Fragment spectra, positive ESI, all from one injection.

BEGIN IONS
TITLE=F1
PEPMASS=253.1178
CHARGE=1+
84.0807 3 C5H10N+
85.0648 3
101.0598 4 C5H9O2+
110.0712 2
123.0916 4 C7H11N2+
128.0705 4 C6H10NO2+
136.0757 18 C8H10NO+
137.0458 4
153.0655 9 C7H9N2O2+
165.0544 19 C9H9O3+ loss of C3H8N2O
176.0379 2
182.0811 73 C9H12NO3+ loss of C3H5NO
193.1080 5
207.1115 7
225.1222 3
235.1087 4
253.1188 100 C12H17N2O4+ (precursor)
END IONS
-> Likely formula C12H16N2O4 ([M+H]+, ion C12H17N2O4+). Class: Carboxylic acids and derivatives. Estimated probability 0.93. Observed at 7.1 min.
Ranked candidates for C12H16N2O4 [M+H]+: CC(N)C(=O)NC(Cc1ccc(O)cc1)C(=O)O 50%; CNCC(=O)NC(Cc1ccc(O)cc1)C(=O)O 3%; none of these 47%

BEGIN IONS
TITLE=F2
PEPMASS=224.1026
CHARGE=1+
112.0504 29 C4H6N3O+
164.0818 11 C8H10N3O+ loss of C2H4O2
206.0925 100 C10H12N3O2+ loss of H2O
END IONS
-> Likely formula C10H13N3O3 ([M+H]+, ion C10H14N3O3+). Estimated probability 0.79. Observed at 7.1 min.

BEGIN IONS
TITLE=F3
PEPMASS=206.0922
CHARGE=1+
96.0443 4 C5H6NO+
108.0443 15 C6H6NO+ loss of C4H6N2O
112.0505 92 C4H6N3O+ loss of C6H6O
122.0599 18 C7H8NO+ loss of C3H4N2O
150.0549 5 C8H8NO2+ loss of C2H4N2
163.0739 4
163.0867 5 C9H11N2O+ loss of HNCO
164.0818 34 C8H10N3O+ loss of C2H2O
165.0658 5 C8H9N2O2+ loss of C2H3N
178.0496 4
178.0975 6 C9H12N3O+ loss of CO
206.0929 100 C10H12N3O2+ (precursor)
END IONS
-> Ion formula probably C10H12N3O2+. Estimated probability 0.81. Observed at 7.1 min.

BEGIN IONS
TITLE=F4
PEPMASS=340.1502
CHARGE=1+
70.0652 4
72.0808 8 C4H10N+
110.0712 11 C5H8N3+
120.0443 4 C7H6NO+
122.0599 10 C7H8NO+
133.0758 7 C8H9N2+
136.0755 5 C8H10NO+
161.0709 9 C9H9N2O+
166.0496 10 C8H8NO3+
177.0658 4 C9H9N2O2+
179.0817 5 C9H11N2O2+
179.1180 3
195.0764 63 C9H11N2O3+
209.0888 13
213.0865 9 C9H13N2O4+
223.0712 100 C10H11N2O4+
232.1449 8 C13H18N3O+
237.1231 16 C12H17N2O3+
241.0811 5 C10H13N2O5+ loss of C5H9NO
253.1181 3
276.1343 3
278.1497 35 C14H20N3O3+ loss of CH2O3
294.1450 11 C14H20N3O4+ loss of CH2O2
305.1136 3
322.1393 30 C15H20N3O5+ loss of H2O
340.1474 44 C15H22N3O6+ (precursor)
END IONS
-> Likely formula C15H21N3O6 ([M+H]+, ion C15H22N3O6+). Class: Carboxylic acids and derivatives. Estimated probability 0.73. Observed at 7.1 min.

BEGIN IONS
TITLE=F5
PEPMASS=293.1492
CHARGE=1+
60.0810 2
87.0440 61 C4H7O2+
146.0600 10 C9H8NO+
146.1174 6 C7H16NO2+
148.0390 8 C8H6NO2+
216.0654 3 C12H10NO3+ loss of C3H11NO
234.0758 21 C12H12NO4+ loss of C3H9N
293.1491 100 C15H21N2O4+ (precursor)
END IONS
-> Likely formula C15H21N2O4 ([M]+, ion C15H21N2O4+). Estimated probability 0.87. Observed at 7.1 min.
Ranked candidates for C15H21N2O4 [M]+: C[N+](C)(C)CCOC(=O)CC1(O)C(=O)Nc2ccccc21 (in silico) 23%; none of these 77%

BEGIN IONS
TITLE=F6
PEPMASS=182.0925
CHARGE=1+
94.0651 5 C6H8N+ loss of C2H4N2O2
116.9661 1
136.0759 2
136.0867 11 C7H10N3+ loss of CH2O2
139.9822 1
154.0974 24 C7H12N3O+ loss of CO
164.0701 1
165.0545 1
182.0923 100 C8H12N3O2+ (precursor)
END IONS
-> Likely formula C8H11N3O2 ([M+H]+, ion C8H12N3O2+). Estimated probability 0.95. Observed at 7.2 min.

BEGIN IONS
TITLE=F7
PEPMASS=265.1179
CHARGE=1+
70.0652 1 C4H8N+
74.0599 1 C3H8NO+
84.0442 1 C4H6NO+
84.0807 3 C5H10N+
85.0760 1 C4H9N2+
86.0964 1 C5H12N+
95.0847 1
102.0549 2 C4H8NO2+
122.0711 3
129.1023 1 C6H13N2O+
130.0860 1
136.0757 1 C8H10NO+
136.1118 1 C9H14N+
144.0477 2
149.0819 1
170.1168 1
177.9986 1
194.0807 2 C10H12NO3+ loss of C3H5NO
202.0868 1 C12H12NO2+ loss of CH5NO2
204.0892 2
219.0258 1
219.1119 3 C12H15N2O2+ loss of CH2O2
220.1194 3
232.0839 10 C12H12N2O3+•
232.1066 1
247.0695 1
247.1078 10 C13H15N2O3+ loss of H2O
250.0946 17 C12H14N2O4+•
251.0919 3
265.1180 100 C13H17N2O4+ (precursor)
END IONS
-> Ion formula C13H17N2O4+; adduct and structure open. Estimated probability 0.96. Observed at 7.2 min.
Ranked candidates for C13H16N2O4 [M+H]+: COc1cc2c(cc1O)NC(O)C1CCCN1C2=O 7%; COc1ccc(C2=NNC(=O)CC2CO)cc1OC 5%; COc1ccc2c(c1O)NC(O)C1CCCN1C2=O 4%; COc1cc2c(cc1O)NCC1CC(O)CN1C2=O 3%; none of these 81%

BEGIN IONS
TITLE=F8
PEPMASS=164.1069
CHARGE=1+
84.0806 2
118.0288 2
119.0858 3 C9H11+ loss of CH3NO
120.0810 2
121.0648 3 C8H9O+ loss of C2H5N
122.0236 6
136.0394 13
136.0632 4
136.0756 3 C8H10NO+ loss of C2H4
140.0339 2
147.0805 57 C10H11O+ loss of NH3
164.1068 100 C10H14NO+ (precursor)
END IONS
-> Ion formula C10H14NO+; adduct and structure open. Class: Tetrahydroisoquinolines. Estimated probability 1.00. Observed at 7.2 min.

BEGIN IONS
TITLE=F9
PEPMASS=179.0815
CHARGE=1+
109.0522 2
123.0917 9 C7H11N2+ loss of C2O2
124.0757 5 C7H10NO+ loss of C2HNO
136.0632 76 C7H8N2O+•
147.0553 8 C8H7N2O+ loss of CH4O
151.0866 72 C8H11N2O+ loss of CO
152.0706 6 C8H10NO2+ loss of HCN
161.0710 6 C9H9N2O+ loss of H2O
164.0580 27 C8H8N2O2+•
179.0814 100 C9H11N2O2+ (precursor)
END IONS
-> Ion formula C9H11N2O2+; adduct and structure open. Estimated probability 0.99. Observed at 7.2 min.

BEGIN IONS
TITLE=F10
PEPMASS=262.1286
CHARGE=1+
128.1070 13
174.1125 16
198.1124 8 C10H16NO3+ loss of CH2O2 + H2O
216.1230 100 C10H18NO4+ loss of CH2O2
244.1181 8 C11H18NO5+ loss of H2O
262.1287 31 C11H20NO6+ (precursor)
END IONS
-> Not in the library, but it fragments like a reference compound (CCC(C)C(NCC(O)C(O)C(O)CO)C(=O)O) offset by -4.0313 = -H4. Formula C11H19NO6, [M+H]+. Suggests four fewer hydrogens (two more double bonds or rings). The link is tentative. Observed at 7.2 min.

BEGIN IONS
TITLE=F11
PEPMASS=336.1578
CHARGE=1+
56.0498 4 C3H6N+
70.0652 16 C4H8N+
74.0236 12 C2H4NO2+
75.0264 8 C3H7S+
86.0964 4
136.0757 9 C8H10NO+
143.1179 31 C7H15N2O+
149.0261 5 C5H9O3S+
166.0532 100 C5H12NO3S+
171.1132 6 C8H15N2O2+
233.1282 10 C13H17N2O2+
238.0825 3
239.1022 4 C11H15N2O4+ loss of C2H11NOS
265.1184 6
END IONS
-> Likely formula C13H25N3O5S ([M+H]+, ion C13H26N3O5S+). Class: Polypeptides. Estimated probability 0.97. Observed at 7.2 min.
Ranked candidates for C13H25N3O5S [M+H]+: CC(C)CC(NC(=O)CN)C(=O)NC(CCS(C)=O)C(=O)O (in silico) 5%; CCC(C)C(NC(=O)CN)C(=O)NC(CCS(C)=O)C(=O)O (in silico) 5%; none of these 90%

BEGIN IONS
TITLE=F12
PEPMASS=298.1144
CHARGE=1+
84.0808 4 C5H10N+
152.0567 100 C5H6N5O+
166.0728 8 C6H8N5O+
208.1552 8
280.1198 6
END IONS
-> Ion formula C11H16N5O5+; adduct and structure open. Estimated probability 1.00. Observed at 7.2 min.

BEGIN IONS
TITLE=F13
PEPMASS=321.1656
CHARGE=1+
55.0546 4
66.0959 4
69.0336 4
70.0653 6 C4H8N+
84.0806 8 C5H10N+
86.0965 19 C5H12N+
141.0659 17 C6H9N2O2+
144.1019 5 C7H14NO2+
146.0631 5
154.0497 8 C7H8NO3+
156.0918 6
160.0761 4 C10H10NO+
163.8890 4
164.1063 21 C10H14NO+
190.0710 7 C7H12NO5+
199.1070 5 C9H15N2O3+
200.1282 18 C10H18NO3+
218.1383 9 C10H20NO4+
246.2497 4
262.2246 5
267.1338 100 C13H19N2O4+ loss of 3 H2O
275.1384 5
285.1446 18 C13H21N2O5+ loss of 2 H2O
303.1305 7
303.1591 8
END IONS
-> Likely formula C13H24N2O7 ([M+H]+, ion C13H25N2O7+). Estimated probability 0.93. Observed at 7.2 min.

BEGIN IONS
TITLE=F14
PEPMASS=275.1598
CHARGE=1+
84.0808 4
112.0757 20 C6H10NO+
130.0863 11 C6H12NO2+
140.0706 100 C7H10NO2+
158.1176 5 C8H16NO2+
275.1607 5 C12H23N2O5+ (precursor)
END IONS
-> Likely formula C12H22N2O5 ([M+H]+, ion C12H23N2O5+). Class: Carboxylic acids and derivatives. Estimated probability 0.79. Observed at 7.2 min.
Ranked candidates for C12H22N2O5 [M+H]+: CC(C)C(NCC(=O)NC(C(=O)O)C(C)C)C(=O)O 17%; none of these 83%

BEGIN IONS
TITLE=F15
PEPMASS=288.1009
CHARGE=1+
70.0652 100 C4H8N+
115.0866 56 C5H11N2O+
174.0220 10 C6H8NO3S+
209.1283 5 C11H17N2O2+ loss of HNO2S
229.1003 3
288.0991 17 C11H18N3O4S+ (precursor)
END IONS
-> Likely formula C11H17N3O4S ([M+H]+, ion C11H18N3O4S+). Estimated probability 0.79. Observed at 7.2 min.

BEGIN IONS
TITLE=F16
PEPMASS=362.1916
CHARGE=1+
72.0808 28 C4H10N+
74.0598 12 C3H8NO+
84.0445 7 C4H6NO+
86.0963 89 C5H12N+
88.0394 6 C3H6NO2+
102.0550 10 C4H8NO2+
118.0861 37 C5H12NO2+
130.0501 7 C5H8NO3+
142.1227 16 C8H16NO+
148.0603 30 C5H10NO4+
152.1069 4
169.1333 4
181.0603 12 C8H9N2O3+
183.1129 5 C9H15N2O2+
187.1441 69 C9H19N2O2+
197.1281 5 C10H17N2O2+
199.0710 12 C8H11N2O4+
200.1394 12 C9H18N3O2+
201.1232 11 C9H17N2O3+
201.1399 13
215.1389 59 C10H19N2O3+
217.0818 27 C8H13N2O5+
227.0659 13
231.0971 16 C9H15N2O5+
233.1125 10 C9H17N2O5+
245.0762 19 C9H13N2O6+
249.1078 100 C9H17N2O6+
259.0920 5 C10H15N2O6+
280.1278 3
298.1396 3
344.1449 4
344.1821 6 C15H26N3O6+ loss of H2O
END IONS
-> Likely formula C15H27N3O7 ([M+H]+, ion C15H28N3O7+). Class: Polypeptides. Estimated probability 0.94. Observed at 7.2 min.
Ranked candidates for C15H27N3O7 [M+H]+: Leu-Thr-Glu, CC(C)CC(N)C(=O)NC(C(=O)NC(CCC(=O)O)C(=O)O)C(C)O 12%; Ile-Thr-Glu, CCC(C)C(N)C(=O)NC(C(=O)NC(CCC(=O)O)C(=O)O)C(C)O 9%; none of these 79%

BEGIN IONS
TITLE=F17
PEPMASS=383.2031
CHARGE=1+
70.0653 4 C4H8N+
72.0809 1
84.0446 2 C4H6NO+
84.0811 2 C5H10N+
92.0809 1
112.0869 3 C5H10N3+
116.0705 18 C5H10NO2+
128.0707 1
130.0865 1
156.0756 1
181.0971 1 C9H13N2O2+
209.0918 1 C10H13N2O3+
212.8247 1
226.1179 1
240.1447 5 C10H18N5O2+
251.1140 2 C11H15N4O3+
256.1282 1 C11H18N3O4+
268.1405 24 C11H18N5O3+
286.1499 7 C11H20N5O4+ loss of C5H7NO
323.1708 1 C15H23N4O4+ loss of CH4N2O
345.2775 1
349.1538 1
361.8447 1
365.1365 1
366.1776 1 C16H24N5O5+ loss of NH3
383.2035 100 C16H27N6O5+ (precursor)
END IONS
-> Likely formula C16H26N6O5 ([M+H]+, ion C16H27N6O5+). Class: Polypeptides. Estimated probability 0.96. Observed at 7.3 min.

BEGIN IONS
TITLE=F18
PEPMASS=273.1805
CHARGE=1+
71.0491 3 C4H7O+
84.0807 18 C5H10N+
130.0862 29 C6H12NO2+
139.1229 5
140.1069 23 C8H14NO+
185.1283 30 C9H17N2O2+ loss of C4H8O2
200.1279 3 C10H18NO3+ loss of C3H7NO
203.1389 48 C9H19N2O3+ loss of C4H6O
237.1593 2 C13H21N2O2+ loss of 2 H2O
255.1717 2
273.1804 100 C13H25N2O4+ (precursor)
END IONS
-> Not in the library, but it fragments like Lys-C4:0 (CCCC(=O)NC(CCCCN)C(=O)O) offset by +56.0262 = +C3H4O. Likely C13H24N2O4, observed as [M+H]+. The link is tentative. Observed at 7.3 min.

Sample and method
Source: Homo sapiens
This injection: material: stool; treatment: omnivore diet; method: LC-MS/MS positive, data-dependent MS2 setting IE1; extract: wet
Dataset: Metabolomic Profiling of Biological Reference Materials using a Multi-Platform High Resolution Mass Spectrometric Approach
